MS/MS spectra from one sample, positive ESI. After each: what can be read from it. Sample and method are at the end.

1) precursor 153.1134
83.0609: 25; 85.0766: 144 = C4H9N2+ loss of C3H4N2; 95.0609: 250 = C5H7N2+ loss of C2H6N2; 97.0766: 35; 109.0764: 71 = C6H9N2+ loss of CH4N2; 110.0717: 173 = C5H8N3+ loss of C2H5N; 111.0680: 26; 111.0800: 95; 111.0920: 228 = C6H11N2+ loss of CH2N2; 112.0873: 999 = C5H10N3+ loss of C2H3N; 126.1029: 29; 136.0870: 444 = C7H10N3+ loss of NH3; 153.1133: 572 = C7H13N4+ precursor
Annotation: Composition C7H13N4+; not identified further. tR 12.8 min.

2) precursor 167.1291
82.0658: 39; 83.0610: 41 = C4H7N2+ loss of C4H8N2; 84.0815: 31; 85.0768: 44 = C4H9N2+ loss of C4H6N2; 97.0765: 37; 98.0719: 36; 109.0764: 176 = C6H9N2+ loss of C2H6N2; 110.0719: 39; 110.0842: 56; 111.0920: 54 = C6H11N2+ loss of C2H4N2; 112.0874: 49 = C5H10N3+ loss of C3H5N; 123.0917: 27; 124.0872: 87 = C6H10N3+ loss of C2H5N; 125.0824: 999 = C5H9N4+ loss of C3H6; 125.1066: 24; 126.0858: 26; 126.1026: 83 = C6H12N3+ loss of C2H3N; 138.1031: 33; 150.1027: 325 = C8H12N3+ loss of NH3; 167.1293: 264 = C8H15N4+ precursor
Annotation: C8H15N4+; most likely C8H14N4 as [M+H]+. No structure assigned. tR 12.8 min.

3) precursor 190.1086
80.0501: 170 = C5H6N+; 81.0453: 53 = C4H5N2+; 83.0609: 27; 85.0403: 55; 95.0610: 40 = C5H7N2+ loss of C4H5N3; 106.9049: 39; 107.0606: 85 = C6H7N2+ loss of C3H5N3; 108.0561: 144 = C5H6N3+ loss of C4H6N2; 108.0641: 60; 110.0716: 89 = C5H8N3+ loss of C4H4N2; 111.0795: 37; 120.0562: 20; 122.0715: 102 = C6H8N3+ loss of C3H4N2; 123.9648: 23; 124.0870: 144 = C6H10N3+ loss of C3H2N2; 125.9801: 22; 132.0558: 66 = C7H6N3+ loss of C2H6N2; 136.0871: 23; 146.0712: 33; 147.0672: 28; 148.0754: 23; 148.0870: 130 = C8H10N3+ loss of CH2N2; 148.9960: 72; 149.0238: 25; 149.0821: 999 = C7H9N4+ loss of C2H3N; 150.0901: 108 = C7H10N4+•; 163.0978: 97 = C8H11N4+ loss of HCN; 167.0067: 80; 173.0820: 153 = C9H9N4+ loss of NH3; 190.1092: 374 = C9H12N5+ precursor
Annotation: Composition C9H12N5+; not identified further. tR 12.9 min.

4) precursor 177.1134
81.0452: 46 = C4H5N2+ loss of C5H8N2; 82.0526: 22; 83.0565: 25; 83.0610: 58 = C4H7N2+ loss of C5H6N2; 93.0452: 25 = C5H5N2+ loss of C4H8N2; 94.0658: 20 = C6H8N+ loss of C3H5N3; 95.0610: 182 = C5H7N2+ loss of C4H6N2; 96.0686: 48; 97.0766: 101 = C5H9N2+ loss of C4H4N2; 107.0611: 29 = C6H7N2+ loss of C3H6N2; 107.0861: 21; 108.0562: 23 = C5H6N3+ loss of C4H7N; 109.0767: 124 = C6H9N2+ loss of C3H4N2; 110.0714: 27 = C5H8N3+ loss of C4H5N; 111.0919: 28 = C6H11N2+ loss of C3H2N2; 119.0608: 35 = C7H7N2+ loss of C2H6N2; 120.0560: 19; 121.0760: 33 = C7H9N2+ loss of C2H4N2; 122.0714: 203 = C6H8N3+ loss of C3H5N; 123.0792: 18; 133.0764: 21 = C8H9N2+ loss of CH4N2; 134.0713: 99 = C7H8N3+ loss of C2H5N; 135.0663: 43 = C6H7N4+ loss of C3H6; 135.0759: 80; 135.0920: 39 = C8H11N2+ loss of CH2N2; 136.0513: 18; 136.0877: 490 = C7H10N3+ loss of C2H3N; 137.0947: 135 = C7H11N3+•; 148.0872: 29 = C8H10N3+ loss of CH3N; 149.0233: 58; 149.0827: 19; 150.1024: 91 = C8H12N3+ loss of HCN; 154.0967: 37; 160.0868: 95 = C9H10N3+ loss of NH3; 162.0877: 20; 177.1135: 999 = C9H13N4+ precursor
Annotation: Composition C9H13N4+; not identified further. tR 12.9 min.

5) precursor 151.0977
81.0454: 39 = C4H5N2+ loss of C3H6N2; 82.0656: 38 = C5H8N+ loss of C2H3N3; 83.0609: 128 = C4H7N2+ loss of C3H4N2; 84.0561: 52 = C3H6N3+ loss of C4H5N; 85.0769: 23; 93.0453: 78 = C5H5N2+ loss of C2H6N2; 95.0610: 30; 96.0561: 17; 97.0766: 26; 107.0606: 31 = C6H7N2+ loss of CH4N2; 108.0562: 23; 109.0644: 25; 109.0764: 153 = C6H9N2+ loss of CH2N2; 110.0717: 710 = C5H8N3+ loss of C2H3N; 111.0557: 16; 111.0794: 769; 122.0717: 18; 124.0871: 222 = C6H10N3+ loss of HCN; 134.0713: 217 = C7H8N3+ loss of NH3; 151.0975: 999 = C7H11N4+ precursor
Annotation: Composition C7H11N4+; not identified further. tR 12.9 min.

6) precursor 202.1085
79.0297: 93 = C4H3N2+; 83.0607: 23; 90.0554: 23; 93.0453: 117 = C5H5N2+; 95.0608: 29; 119.0605: 41 = C7H7N2+ loss of C3H5N3; 120.0559: 237 = C6H6N3+ loss of C4H6N2; 121.0637: 75; 122.0714: 28; 129.1467: 44; 134.0713: 95 = C7H8N3+ loss of C3H4N2; 136.0870: 35; 142.1593: 40; 150.0665: 29; 160.0870: 23; 161.0822: 999 = C8H9N4+ loss of C2H3N; 162.0900: 81; 175.0977: 64 = C9H11N4+ loss of HCN; 179.0926: 163; 202.1086: 480 = C10H12N5+ precursor
Annotation: Composition C10H12N5+; not identified further. tR 12.9 min.

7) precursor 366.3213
85.1016: 164 = C6H13+; 89.0602: 999; 107.0706: 79 = C4H11O3+; 133.0860: 404; 151.0966: 57 = C6H15O4+; 171.8698: 23; 177.1124: 72; 187.1489: 29; 195.1226: 449 = C8H19O5+; 221.0381: 24; 243.2315: 27; 310.7588: 24; 313.9846: 30; 336.8585: 25; 349.2954: 323 = C19H41O5+ loss of NH3; 355.3672: 26
Annotation: C19H44NO5+; most likely C19H40O5 as [M+NH4]+. No structure assigned. Likely class: Organooxygen compounds. tR 12.9 min.
Ranked candidates for C19H40O5 [M+NH4]+: 2-[2-[2-(2-undecoxyethoxy)ethoxy]ethoxy]ethanol, CCCCCCCCCCCOCCOCCOCCOCCO: 0.49 | other: 0.51

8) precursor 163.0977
81.0453: 269 = C4H5N2+ loss of C4H6N2; 82.0532: 260; 95.0609: 137 = C5H7N2+ loss of C3H4N2; 97.0765: 142 = C5H9N2+ loss of C3H2N2; 105.0451: 20; 110.0716: 20; 120.0557: 25; 121.0763: 57 = C7H9N2+ loss of CH2N2; 122.0716: 829 = C6H8N3+ loss of C2H3N; 123.0793: 260 = C6H9N3+•; 136.0870: 459 = C7H10N3+ loss of HCN; 140.0819: 89; 146.0712: 36 = C8H8N3+ loss of NH3; 163.0978: 999 = C8H11N4+ precursor
Annotation: Composition C8H11N4+; not identified further. tR 12.9 min.

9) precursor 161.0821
79.0297: 143 = C4H3N2+ loss of C4H6N2; 93.0452: 213 = C5H5N2+ loss of C3H4N2; 95.0609: 36 = C5H7N2+ loss of C3H2N2; 96.0450: 37; 96.0687: 17; 107.0608: 34 = C6H7N2+ loss of C2H2N2; 108.0560: 17; 111.0554: 22; 119.0605: 36 = C7H7N2+ loss of CH2N2; 120.0559: 666 = C6H6N3+ loss of C2H3N; 121.0637: 841 = C6H7N3+•; 134.0714: 168 = C7H8N3+ loss of HCN; 138.0663: 152; 144.0555: 25; 161.0822: 999 = C8H9N4+ precursor
Annotation: Composition C8H9N4+; not identified further. tR 12.9 min.

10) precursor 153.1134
83.0610: 31; 84.0564: 21; 85.0766: 121 = C4H9N2+ loss of C3H4N2; 95.0609: 246 = C5H7N2+ loss of C2H6N2; 97.0764: 27; 109.0765: 59 = C6H9N2+ loss of CH4N2; 110.0717: 193 = C5H8N3+ loss of C2H5N; 111.0678: 28; 111.0800: 94; 111.0920: 254 = C6H11N2+ loss of CH2N2; 112.0873: 999 = C5H10N3+ loss of C2H3N; 126.1026: 35; 136.0870: 416 = C7H10N3+ loss of NH3; 153.1133: 569 = C7H13N4+ precursor
Annotation: Composition C7H13N4+; not identified further. tR 13.0 min.

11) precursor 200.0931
77.0142: 28; 77.0264: 25; 85.0769: 29; 90.9772: 237; 91.0295: 41 = C5H3N2+; 105.0452: 50 = C6H5N2+ loss of C4H5N3; 107.0604: 30; 109.0401: 209; 118.0403: 407 = C6H4N3+ loss of C4H6N2; 120.0558: 75 = C6H6N3+ loss of C4H4N2; 121.0638: 34; 122.0713: 62 = C6H8N3+ loss of C4H2N2; 132.0558: 169 = C7H6N3+ loss of C3H4N2; 133.0636: 266 = C7H7N3+•; 136.0507: 563; 138.0663: 33; 146.0713: 34; 150.0668: 40; 158.9646: 77; 159.0666: 727 = C8H7N4+ loss of C2H3N; 160.0744: 999 = C8H8N4+•; 173.0824: 158 = C9H9N4+ loss of HCN; 177.0774: 58; 200.0930: 816 = C10H10N5+ precursor
Annotation: Composition C10H10N5+; not identified further. tR 13.0 min.

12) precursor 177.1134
81.0452: 21 = C4H5N2+ loss of C5H8N2; 82.0531: 20; 82.0655: 17 = C5H8N+ loss of C4H5N3; 83.0565: 24; 83.0609: 53 = C4H7N2+ loss of C5H6N2; 93.0452: 29 = C5H5N2+ loss of C4H8N2; 94.0655: 25 = C6H8N+ loss of C3H5N3; 95.0610: 199 = C5H7N2+ loss of C4H6N2; 96.0686: 45; 97.0767: 99 = C5H9N2+ loss of C4H4N2; 107.0607: 44 = C6H7N2+ loss of C3H6N2; 109.0764: 124 = C6H9N2+ loss of C3H4N2; 110.0714: 28 = C5H8N3+ loss of C4H5N; 111.0919: 26 = C6H11N2+ loss of C3H2N2; 119.0605: 51 = C7H7N2+ loss of C2H6N2; 121.0763: 18 = C7H9N2+ loss of C2H4N2; 122.0715: 170 = C6H8N3+ loss of C3H5N; 123.0795: 19; 123.0922: 15; 124.0872: 33 = C6H10N3+ loss of C3H3N; 133.0760: 30 = C8H9N2+ loss of CH4N2; 134.0712: 116 = C7H8N3+ loss of C2H5N; 135.0663: 34 = C6H7N4+ loss of C3H6; 135.0766: 61; 135.0921: 49 = C8H11N2+ loss of CH2N2; 136.0507: 20; 136.0877: 384 = C7H10N3+ loss of C2H3N; 137.0947: 137 = C7H11N3+•; 148.0869: 25 = C8H10N3+ loss of CH3N; 149.0234: 61; 149.0820: 24 = C7H9N4+ loss of C2H4; 150.1029: 86 = C8H12N3+ loss of HCN; 154.0974: 21; 160.0869: 121 = C9H10N3+ loss of NH3; 162.0889: 19; 177.1136: 999 = C9H13N4+ precursor
Annotation: Composition C9H13N4+; not identified further. tR 13.0 min.

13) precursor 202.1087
79.0298: 113 = C4H3N2+; 81.0452: 32; 83.0610: 21; 93.0452: 132 = C5H5N2+; 95.0610: 43 = C5H7N2+; 107.0610: 28; 119.0608: 28; 120.0559: 258 = C6H6N3+ loss of C4H6N2; 121.0636: 76; 122.0718: 24; 128.1436: 34; 129.1470: 33; 134.0714: 93 = C7H8N3+ loss of C3H4N2; 136.0870: 35; 142.1590: 36; 160.0871: 21; 161.0822: 999 = C8H9N4+ loss of C2H3N; 162.0900: 72; 175.0980: 89 = C9H11N4+ loss of HCN; 179.0929: 173; 185.0820: 23; 202.1088: 470 = C10H12N5+ precursor
Annotation: Composition C10H12N5+; not identified further. tR 13.0 min.

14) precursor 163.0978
81.0453: 245 = C4H5N2+ loss of C4H6N2; 82.0532: 266; 83.0611: 18; 95.0609: 115 = C5H7N2+ loss of C3H4N2; 97.0766: 137 = C5H9N2+ loss of C3H2N2; 98.0718: 19; 105.0452: 18; 120.0558: 23; 121.0765: 49 = C7H9N2+ loss of CH2N2; 122.0716: 731 = C6H8N3+ loss of C2H3N; 123.0793: 269 = C6H9N3+•; 136.0870: 400 = C7H10N3+ loss of HCN; 140.0818: 96; 146.0713: 30 = C8H8N3+ loss of NH3; 163.0978: 999 = C8H11N4+ precursor
Annotation: Composition C8H11N4+; not identified further. tR 13.0 min.

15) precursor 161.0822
79.0298: 134 = C4H3N2+ loss of C4H6N2; 80.0446: 24; 93.0453: 185 = C5H5N2+ loss of C3H4N2; 95.0608: 36 = C5H7N2+ loss of C3H2N2; 96.0452: 33; 107.0602: 30; 119.0608: 69 = C7H7N2+ loss of CH2N2; 120.0560: 659 = C6H6N3+ loss of C2H3N; 121.0639: 776 = C6H7N3+•; 134.0714: 164 = C7H8N3+ loss of HCN; 138.0663: 119; 144.0561: 55 = C8H6N3+ loss of NH3; 144.0806: 41; 161.0825: 999 = C8H9N4+ precursor
Annotation: Composition C8H9N4+; not identified further. tR 13.0 min.

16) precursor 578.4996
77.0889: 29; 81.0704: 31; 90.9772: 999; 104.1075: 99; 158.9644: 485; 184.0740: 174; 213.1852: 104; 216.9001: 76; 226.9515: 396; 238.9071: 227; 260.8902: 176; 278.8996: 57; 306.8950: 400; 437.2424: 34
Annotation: Unassigned. tR 13.1 min.

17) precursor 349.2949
81.0706: 54 = C6H9+; 84.9603: 48; 85.1017: 209 = C6H13+; 87.0443: 43 = C4H7O2+; 89.0603: 999; 93.0706: 38; 95.0859: 42 = C7H11+; 107.0862: 33; 133.0860: 373; 151.0968: 86 = C6H15O4+; 173.0966: 48; 177.1133: 67; 195.1231: 192 = C8H19O5+; 206.9281: 43; 229.1230: 48; 232.9283: 62; 243.1385: 38; 250.9397: 60; 274.9058: 57; 285.1152: 50; 285.1469: 48; 331.1900: 50; 342.1641: 37; 349.2948: 46 = C19H41O5+ precursor
Annotation: C19H41O5+; most likely C19H40O5 as [M+H]+. No structure assigned. Likely class: Organooxygen compounds. tR 13.1 min.
Ranked candidates for C19H40O5 [M+H]+: 2-[2-[2-(2-undecoxyethoxy)ethoxy]ethoxy]ethanol, CCCCCCCCCCCOCCOCCOCCOCCO: 0.30 | 2-[2-[2-[2-(3-methyldecoxy)ethoxy]ethoxy]ethoxy]ethanol, CCCCCCCC(C)CCOCCOCCOCCOCCO: 0.06 | 2-[2-[2-[2-(2-methyldecoxy)ethoxy]ethoxy]ethoxy]ethanol, CCCCCCCCC(C)COCCOCCOCCOCCO: 0.05 | 2-[2-[2-[2-(9-methyldecoxy)ethoxy]ethoxy]ethoxy]ethanol, CC(C)CCCCCCCCOCCOCCOCCOCCO: 0.04 | 2-[2-[2-[2-(4-methyldecoxy)ethoxy]ethoxy]ethoxy]ethanol, CCCCCCC(C)CCCOCCOCCOCCOCCO: 0.03 | other: 0.52

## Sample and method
Source given for the study: environmental samples
MS platform: Q Exactive
Preparation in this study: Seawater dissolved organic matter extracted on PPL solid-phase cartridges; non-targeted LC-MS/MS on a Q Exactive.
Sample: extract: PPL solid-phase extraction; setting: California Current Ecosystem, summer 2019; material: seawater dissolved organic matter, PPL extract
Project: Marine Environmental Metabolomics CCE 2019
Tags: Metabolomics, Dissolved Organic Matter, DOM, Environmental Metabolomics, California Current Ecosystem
